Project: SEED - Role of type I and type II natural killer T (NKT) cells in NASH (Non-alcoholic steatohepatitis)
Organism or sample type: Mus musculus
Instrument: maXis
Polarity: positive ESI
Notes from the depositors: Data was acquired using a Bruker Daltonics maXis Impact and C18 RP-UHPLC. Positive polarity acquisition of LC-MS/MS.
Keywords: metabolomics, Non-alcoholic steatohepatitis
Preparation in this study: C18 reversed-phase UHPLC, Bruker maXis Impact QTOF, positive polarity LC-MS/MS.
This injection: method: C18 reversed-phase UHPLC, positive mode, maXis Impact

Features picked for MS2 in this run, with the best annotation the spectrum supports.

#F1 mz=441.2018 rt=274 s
(145.0284,29.6) = C9H5O2+ / (177.0550,100.0) = C10H9O3+ feruloyl acylium / (178.0586,11.0) / (265.1549,12.0) = C14H21N2O3+
Result: C24H28N2O6, seen as [M+H]+. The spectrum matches Diferuloyl putrescine, COc1cc(C=CC(=O)NCCCCNC(=O)C=Cc2ccc(O)c(OC)c2)ccc1O (MSI level 2). Stereochemistry is not determined. Belongs to Benzenoids / Phenols.

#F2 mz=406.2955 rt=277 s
(133.1007,3.9) = C10H13+ / (135.1170,4.2) = C10H15+ / (147.1170,4.1) = C11H15+ / (159.1178,4.7) = C12H15+ / (353.2477,11.7) = C24H33O2+ loss of 2 H2O + NH3
(360.2903,4.5) = C23H38NO2+ loss of CH2O2 / (370.2741,13.3) = C24H36NO2+ loss of 2 H2O / (388.2849,70.8) = C24H38NO3+ loss of H2O / (389.2880,18.0) / (406.2953,100.0) = C24H40NO4+ (precursor)
Result: Ion C24H40NO4+, likely [M+H]+ of C24H39NO4; structure open. Class: Steroids and steroid derivatives. Estimated probability 0.78.
Chance of each structure for C24H39NO4 [M+H]+: CC(CCC(=O)O)C1CCC2C3C(=NO)CC4CC(O)CCC4(C)C3CCC12C: 13%; CC(CCC(=O)O)C1CCC2C3NC(=O)CC4CC(O)CCC4(C)C3CCC12C: 10%; CC(CCC(=O)O)C1CCC2C3CCC4CC(O)CCC4(C)C3CC(=O)NC12C: 6%; CC(CCC(=O)O)C1CCC2C3C(N)C(=O)C4CC(O)CCC4(C)C3CCC12C (in silico): 6%; CC(CCC(=O)O)C1CCC2C1(C)CCC1C3(C)CCC(O)CC3CC(=O)C12N: 4%; something else: 61%

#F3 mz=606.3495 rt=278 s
(120.0812,79.0) = C8H10N+ / (180.1015,20.8) = C10H14NO2+ / (201.1231,100.0) = C9H17N2O3+ / (202.1254,13.3) / (219.1483,36.7) = C11H17N5+•
(229.1180,98.8) = C10H17N2O4+ / (230.1223,12.9) / (231.1694,12.5) / (247.1447,18.8) = C14H19N2O2+ / (376.1872,50.5) = C19H26N3O5+
Result: Ion C30H48N5O8+, likely [M+H]+ of C30H47N5O8; structure open. Class: Carboxylic acids and derivatives. Estimated probability 0.97.

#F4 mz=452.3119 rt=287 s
(95.0598,3.1) = C5H7N2+ / (110.0714,55.1) = C5H8N3+ / (112.0869,3.5) = C5H10N3+ / (140.0707,3.3) / (156.0775,42.2) = C6H10N3O2+
(406.3072,31.6) = C23H40N3O3+ loss of CH2O2 / (407.3095,7.2) / (408.3193,5.3) / (450.2973,9.3) / (452.3117,100.0) = C24H42N3O5+ (precursor)
Result: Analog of FA 18:2 amide of histidine; mass difference +34.0055, +H2O2. (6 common, 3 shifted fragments) So [M+H]+ of C24H41N3O5. The formula is firmer than the structure.

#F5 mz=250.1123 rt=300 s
(69.0718,5.5) / (134.0462,36.8) = C5H4N5+ / (135.1173,6.3) / (140.0286,4.8) = C5H6N3S+ / (160.0785,5.0)
(165.0229,19.8) = C6H5N4S+ loss of C5H11N / (176.1091,5.7) / (182.0497,100.0) = C6H8N5S+ loss of C5H8 / (194.0502,7.8) = C7H8N5S+ loss of C4H8 / (204.1412,12.7)
Result: Ion C11H16N5S+, likely [M+H]+ of C11H15N5S; structure open. Class: Imidazopyrimidines. Estimated probability 0.95.
Chance of each structure for C11H15N5S [M+H]+: N-(3-methylbut-2-enyl)-2-methylsulfanyl-7H-purin-6-amine, CSc1nc(NCC=C(C)C)c2[nH]cnc2n1: 34%; something else: 66%

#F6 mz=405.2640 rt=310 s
(159.1175,22.1) = C12H15+ / (195.1179,20.4) = C15H15+ / (197.1326,29.0) = C15H17+ / (243.1380,28.4) = C16H19O2+ / (305.2265,51.4) = C23H29+
(323.2375,46.5) = C23H31O+ loss of CH6O4 / (333.2218,20.5) = C24H29O+ loss of H8O4 / (351.2326,100.0) = C24H31O2+ loss of 3 H2O / (353.2460,20.3) / (369.2437,56.6) = C24H33O3+ loss of 2 H2O
Result: C24H36O5, [M+H]+: 3a-7,12-diketo-cholanic-acid or an isomer (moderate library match). CC(CCC(=O)O)C1CCC2C3C(=O)CC4CC(O)CCC4(C)C3CC(=O)C12C. Belongs to Lipids and lipid-like molecules / Steroids and steroid derivatives.

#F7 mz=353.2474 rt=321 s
(143.0853,81.6) = C11H11+ / (145.1019,100.0) = C11H13+ / (157.1019,64.4) = C12H13+ / (185.1321,59.2) = C14H17+ / (225.1645,68.3) = C17H21+
(235.1485,88.2) = C18H19+ / (245.1531,86.8) = C16H21O2+ / (253.1588,60.3) = C18H21O+ / (271.1695,72.7) = C18H23O2+ loss of C6H10 / (297.1850,60.5) = C20H25O2+ loss of C4H8
Result: Ion formula C24H33O2+; adduct and structure open. Class: Steroids and steroid derivatives. May be an in-source fragment. Estimated probability 1.00.

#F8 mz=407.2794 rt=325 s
(147.1161,24.5) = C11H15+ / (159.1174,19.5) = C12H15+ / (197.1316,21.4) / (213.1640,50.9) = C16H21+ / (243.1382,60.9)
(307.2426,58.8) = C23H31+ / (335.2374,35.8) = C24H31O+ loss of H8O4 / (353.2474,100.0) = C24H33O2+ loss of 3 H2O / (354.2526,25.0) / (371.2590,21.9) = C24H35O3+ loss of 2 H2O
Result: [M+H]+ of 3-alpha-7-beta-12-keto (C24H38O5); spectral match. C12(C)CCC(O)CC1CC(O)C1C2CC(=O)C2(C)C(C(C)CCC(=O)O)CCC12. Class: Lipids and lipid-like molecules > Steroids and steroid derivatives.

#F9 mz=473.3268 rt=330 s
(133.1007,50.9) = C10H13+ / (159.1168,100.0) = C12H15+ / (161.1329,76.9) = C12H17+ / (173.1335,59.9) = C13H17+ / (175.1476,51.3) = C13H19+
(199.1481,52.3) = C15H19+ / (397.2770,68.0) / (429.2631,67.3) = C26H37O5+ loss of C3H8 / (431.2781,87.3) = C26H39O5+ loss of C3H6 / (455.3194,67.5)
Result: Ion formula C29H45O5+; adduct and structure open. Estimated probability 0.98.

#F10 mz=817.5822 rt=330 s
(337.2539,15.7) = C24H33O+ / (353.2482,30.7) = C24H33O2+ / (355.2634,100.0) = C24H35O2+ / (356.2668,27.5) / (371.2580,19.6) = C24H35O3+
(373.2735,78.5) = C24H37O3+ / (374.2773,24.9) / (389.2700,19.8) = C24H37O4+ / (391.2837,30.0) = C24H39O4+ / (407.2801,12.4) = C24H39O5+
Result: Ion formula C48H81O10+; adduct and structure open. Class: Steroids and steroid derivatives. Estimated probability 1.00.
Chance of each structure for C24H40O5 [2M+H]+: cholic acid, CC(CCC(=O)O)C1CCC2C3C(O)CC4CC(O)CCC4(C)C3CC(O)C12C: 30%; something else: 70%

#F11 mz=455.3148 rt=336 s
(133.1007,37.7) = C10H13+ / (145.1020,41.6) = C11H13+ / (157.1034,37.2) / (159.1176,100.0) = C12H15+ / (161.1332,38.0) = C12H17+
(173.1332,38.8) = C13H17+ / (175.1478,47.7) = C13H19+ / (185.1318,45.4) = C14H17+ / (187.1476,50.1) = C14H19+ / (437.3057,37.5) = C29H41O3+ loss of H2O
Result: Ion formula C29H43O4+; adduct and structure open. Estimated probability 0.99.

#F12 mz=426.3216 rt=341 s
(159.1172,4.8) = C12H15+ / (199.1486,4.1) = C15H19+ / (213.1641,7.3) = C16H21+ / (227.1798,4.2) = C17H23+ / (245.1538,5.9)
(337.2531,5.1) = C24H33O+ loss of H11NO4 / (355.2635,100.0) = C24H35O2+ loss of H9NO3 / (356.2672,25.1) / (373.2743,9.8) = C24H37O3+ loss of 2 H2O + NH3 / (411.2205,5.9)
Result: Level 3: C24H40O5 | [M+NH4]+ | cholic acid or isomer | CC(CCC(=O)O)C1CCC2C3C(O)CC4CC(O)CCC4(C)C3CC(O)C12C. Compound class: Lipids and lipid-like molecules / Steroids and steroid derivatives.

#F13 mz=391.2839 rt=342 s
(105.0706,15.6) = C8H9+ / (133.1011,20.4) = C10H13+ / (145.1017,18.4) = C11H13+ / (147.1166,26.4) = C11H15+ / (159.1169,26.4) = C12H15+
(161.1325,21.7) = C12H17+ / (199.1469,15.1) / (213.1648,31.9) = C16H21+ / (355.2630,100.0) = C24H35O2+ loss of 2 H2O / (356.2673,24.9)
Result: Ion C24H39O4+, likely [M+H]+ of C24H38O4; structure open. Class: Steroids and steroid derivatives. Estimated probability 0.78.
Chance of each structure: CC(CCC(=O)O)C1CCC2C3CC(=O)C4CC(O)CCC4(C)C3CCC12C as [M+H]+: 16%; 3beta,7beta-Dihydroxychol-5-en-24-oic Acid, CC(CCC(=O)O)C1CCC2C3C(O)C=C4CC(O)CCC4(C)C3CCC12C as [M+H]+: 6%; Muricholic acid, CC(CCC(=O)O)C1CCC2C3C(O)C(O)C4CC(O)CCC4(C)C3CCC12C as [M+H-H2O]+: 4%; 12alpha-hydroxy-3-oxo-5beta-cholan-24-oate, CC(CCC(=O)O)C1CCC2C3CCC4CC(=O)CCC4(C)C3CC(O)C12C as [M+H]+: 4%; something else: 70%

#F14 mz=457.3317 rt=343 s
(119.0854,64.2) = C9H11+ / (133.1011,68.5) = C10H13+ / (147.1169,100.0) = C11H15+ / (159.1169,66.8) = C12H15+ / (161.1327,63.0) = C12H17+
(163.1477,58.9) = C12H19+ / (173.1328,83.8) = C13H17+ / (175.1487,92.2) = C13H19+ / (187.1481,88.7) = C14H19+ / (189.1634,98.0) = C14H21+
Result: Ion C29H45O4+, likely [M+H]+ of C29H44O4; structure open. Estimated probability 0.82.

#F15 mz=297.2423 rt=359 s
(81.0705,50.0) = C6H9+ / (93.0705,36.3) = C7H9+ / (95.0858,100.0) = C7H11+ / (109.1020,43.0) = C8H13+ / (121.1013,38.0) = C9H13+
(135.1176,47.2) = C10H15+ / (145.1023,31.4) = C11H13+ / (147.1162,25.5) = C11H15+ / (149.1330,25.4) = C11H17+ / (279.2325,43.0) = C18H31O2+ loss of H2O
Result: Ion formula C18H33O3+; adduct and structure open. Estimated probability 1.00.

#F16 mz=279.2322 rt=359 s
(79.0556,24.2) / (81.0705,69.2) = C6H9+ / (93.0706,30.9) = C7H9+ / (95.0858,100.0) = C7H11+ / (107.0856,38.5) = C8H11+
(109.1011,53.4) = C8H13+ / (121.1017,39.3) = C9H13+ / (135.1165,33.1) = C10H15+ / (147.1164,21.9) = C11H15+ / (261.2207,22.9) = C18H29O+ loss of H2O
Result: Ion formula C18H31O2+; adduct and structure open. Class: Fatty Acyls. Estimated probability 1.00.

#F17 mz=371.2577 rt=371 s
(145.1011,63.9) = C11H13+ / (147.1168,100.0) = C11H15+ / (159.1169,22.8) = C12H15+ / (161.1330,22.4) = C12H17+ / (199.1482,39.2) = C15H19+
(211.1497,20.0) / (213.1629,28.5) / (309.2581,25.0) = C23H33+ loss of CH2O3 / (325.2526,57.6) = C23H33O+ loss of CH2O2 / (353.2023,23.1)
Result: Ion formula C24H35O3+; adduct and structure open. Class: Steroids and steroid derivatives. Estimated probability 1.00.

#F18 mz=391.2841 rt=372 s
(145.1012,86.3) = C11H13+ / (147.1171,77.6) = C11H15+ / (149.1326,24.6) = C11H17+ / (159.1166,26.7) = C12H15+ / (199.1483,42.2) = C15H19+
(213.1638,36.6) = C16H21+ / (215.1792,24.7) = C16H23+ / (309.2580,100.0) = C23H33+ loss of CH6O4 / (325.2527,55.3) / (355.2631,46.7) = C24H35O2+ loss of 2 H2O
Result: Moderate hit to 12-Ketolithocholic acid, C1CC(O)CC2CCC3C(CC(=O)C4(C)C(C(C)CCC(=O)O)CCC34)C12C; C24H38O4 as [M+H]+. The formula is firmer than the structure. Belongs to Lipids and lipid-like molecules / Steroids and steroid derivatives.

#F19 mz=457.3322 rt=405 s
(95.0864,90.5) = C7H11+ / (107.0859,75.2) = C8H11+ / (133.1006,90.4) = C10H13+ / (135.1171,95.4) = C10H15+ / (149.0959,100.0) = C10H13O+
(149.1328,68.9) = C11H17+ / (161.1326,71.2) = C12H17+ / (175.1484,81.8) = C13H19+ / (189.1634,76.8) = C14H21+ / (201.1635,70.1) = C15H21+
Result: Ion formula C29H45O4+; adduct and structure open. Estimated probability 1.00.

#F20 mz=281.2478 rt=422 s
(81.0705,57.9) = C6H9+ / (93.0704,37.9) = C7H9+ / (95.0860,100.0) = C7H11+ / (97.1018,38.9) = C7H13+ / (107.0858,44.7) = C8H11+
(109.1011,59.8) = C8H13+ / (119.0849,40.3) = C9H11+ / (121.1017,41.9) = C9H13+ / (133.1015,46.6) = C10H13+ / (147.1171,39.4) = C11H15+
Result: Ion formula C18H33O2+; adduct and structure open. Class: Fatty Acyls. Estimated probability 1.00.

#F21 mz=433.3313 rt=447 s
(147.1182,21.9) / (161.1328,35.8) = C12H17+ / (215.1789,12.8) = C16H23+ / (255.2105,100.0) = C19H27+ / (256.2129,30.7)
(273.2211,82.9) = C19H29O+ / (274.2236,13.4) / (415.3227,27.6) = C27H43O3+ loss of H2O / (416.3287,10.5) / (430.3195,10.2)
Result: Ion C27H45O4+, likely [M+H]+ of C27H44O4; structure open. Estimated probability 0.95.

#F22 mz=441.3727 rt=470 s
(95.0862,100.0) = C7H11+ / (121.1010,63.2) = C9H13+ / (133.1012,67.7) = C10H13+ / (135.1174,81.3) = C10H15+ / (147.1166,63.0) = C11H15+
(149.1326,75.6) = C11H17+ / (161.1322,87.8) = C12H17+ / (163.1484,73.1) = C12H19+ / (175.1482,61.0) = C13H19+ / (203.1787,59.9) = C15H23+
Result: Putatively Soyaspongenol C (C30H48O2, [M+H]+): CC1(C)C=CC2(C)CCC3(C)C(=CCC4C5(C)CCC(O)C(C)(CO)C5CCC43C)C2C1. Belongs to Prenol lipids.

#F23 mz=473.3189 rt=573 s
(249.0662,16.3) / (305.1296,46.7) = C17H22O3P+ / (306.1309,11.3) / (361.1518,6.2) / (361.1929,100.0) = C21H30O3P+
(362.1970,21.5) / (417.2544,21.8) = C25H38O3P+ loss of C4H8 / (418.2628,7.8) / (471.3260,22.5) / (473.3135,9.1) = C29H46O3P+ (precursor)
Result: Ion C29H46O3P+, likely [M+H]+ of C29H45O3P; structure open. Class: Benzene and substituted derivatives. Estimated probability 0.93.
Chance of each structure for C29H45O3P [M+H]+: CC(C)(C)c1ccc(OP(C)(=O)Oc2ccc(C(C)(C)C)cc2C(C)(C)C)c(C(C)(C)C)c1: 25%; bis(2,4-ditert-butylphenyl) methyl phosphite, COP(Oc1ccc(C(C)(C)C)cc1C(C)(C)C)Oc1ccc(C(C)(C)C)cc1C(C)(C)C: 14%; Cc1cc(C(C)(C)C)c(OP(O)Oc2ccc(C(C)(C)C)cc2C(C)(C)C)c(C(C)(C)C)c1: 11%; something else: 50%

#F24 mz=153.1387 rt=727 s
(96.0831,9.2) / (98.0843,4.2) / (111.0938,6.2) / (112.0991,3.5) / (125.1070,11.5) = C7H13N2+ loss of C2H4
(153.1390,100.0) = C9H17N2+ (precursor)
Result: Ion formula C9H17N2+; adduct and structure open. Class: Azepanes. Estimated probability 1.00.
